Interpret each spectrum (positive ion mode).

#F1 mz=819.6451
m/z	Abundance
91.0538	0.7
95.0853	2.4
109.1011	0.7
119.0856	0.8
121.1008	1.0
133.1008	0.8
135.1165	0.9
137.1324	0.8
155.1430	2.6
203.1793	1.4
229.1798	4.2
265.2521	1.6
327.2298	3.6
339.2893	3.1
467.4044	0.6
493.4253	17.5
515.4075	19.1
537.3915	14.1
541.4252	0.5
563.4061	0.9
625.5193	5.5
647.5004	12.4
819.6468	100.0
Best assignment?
Assigned ions: 647.5004 C41H68NaO4+, 625.5193 C41H69O4+, 493.4253 C31H57O4+, 339.2893 C21H39O3+, 229.1798 C13H25O3+, 155.1430 C10H19O+. Ion C51H88NaO6+, likely [M+Na]+ of C51H88O6; structure open. Likely class: Glycerolipids. (p = 0.99). RT = 25.9 min

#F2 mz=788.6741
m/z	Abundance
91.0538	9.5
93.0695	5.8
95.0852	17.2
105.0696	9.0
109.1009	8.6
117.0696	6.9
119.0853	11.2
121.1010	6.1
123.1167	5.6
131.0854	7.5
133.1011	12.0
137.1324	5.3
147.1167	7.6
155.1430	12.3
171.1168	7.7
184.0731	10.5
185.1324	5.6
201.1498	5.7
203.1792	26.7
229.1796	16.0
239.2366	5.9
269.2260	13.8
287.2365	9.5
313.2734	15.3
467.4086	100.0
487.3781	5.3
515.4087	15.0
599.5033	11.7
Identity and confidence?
Fragment formulas: 467.4086 C29H55O4+, 229.1796 C13H25O3+, 203.1792 C15H23+, 95.0852 C7H11+. Lipid: TG 46:4 (C49H86O6, [M+NH4]+). Sum composition; the individual chains are not resolved. RT = 25.9 min

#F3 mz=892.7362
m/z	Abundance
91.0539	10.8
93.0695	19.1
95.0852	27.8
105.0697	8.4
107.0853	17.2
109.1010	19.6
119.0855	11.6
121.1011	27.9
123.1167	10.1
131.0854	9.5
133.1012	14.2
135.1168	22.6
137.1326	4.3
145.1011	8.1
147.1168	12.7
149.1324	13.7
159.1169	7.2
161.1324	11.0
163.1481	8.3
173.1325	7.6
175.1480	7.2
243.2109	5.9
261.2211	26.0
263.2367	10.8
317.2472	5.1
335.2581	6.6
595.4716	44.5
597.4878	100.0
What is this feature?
Assigned ions: 597.4878 C39H65O4+, 595.4716 C39H63O4+, 121.1011 C9H13+, 95.0852 C7H11+. Lipid: TG 54:8 (C57H94O6, [M+NH4]+). RT = 25.9 min

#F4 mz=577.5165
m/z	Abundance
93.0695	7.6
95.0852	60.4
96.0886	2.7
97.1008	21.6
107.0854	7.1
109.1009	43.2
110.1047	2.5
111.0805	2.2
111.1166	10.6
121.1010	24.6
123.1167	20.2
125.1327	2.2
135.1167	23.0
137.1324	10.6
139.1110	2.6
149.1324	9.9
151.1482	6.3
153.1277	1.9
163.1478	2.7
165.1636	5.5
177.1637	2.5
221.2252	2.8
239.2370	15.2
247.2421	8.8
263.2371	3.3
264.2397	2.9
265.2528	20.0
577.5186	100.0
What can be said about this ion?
Peaks explained: 109.1009 C8H13+, 95.0852 C7H11+. Composition C37H69O4+; not identified further. (p = 1.00). RT = 26.0 min

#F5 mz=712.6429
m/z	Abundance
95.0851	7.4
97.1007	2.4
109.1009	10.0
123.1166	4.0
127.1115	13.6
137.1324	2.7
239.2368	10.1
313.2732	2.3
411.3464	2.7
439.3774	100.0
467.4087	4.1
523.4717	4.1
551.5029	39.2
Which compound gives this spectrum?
Assigned ions: 551.5029 C35H67O4+, 439.3774 C27H51O4+, 127.1115 C8H15O+. triacylglycerol; TG 40:0; C43H82O6; [M+NH4]+. RT = 26.1 min

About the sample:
Sample origin: Homo sapiens
Acquired on: LTQ Velos ETD
Sample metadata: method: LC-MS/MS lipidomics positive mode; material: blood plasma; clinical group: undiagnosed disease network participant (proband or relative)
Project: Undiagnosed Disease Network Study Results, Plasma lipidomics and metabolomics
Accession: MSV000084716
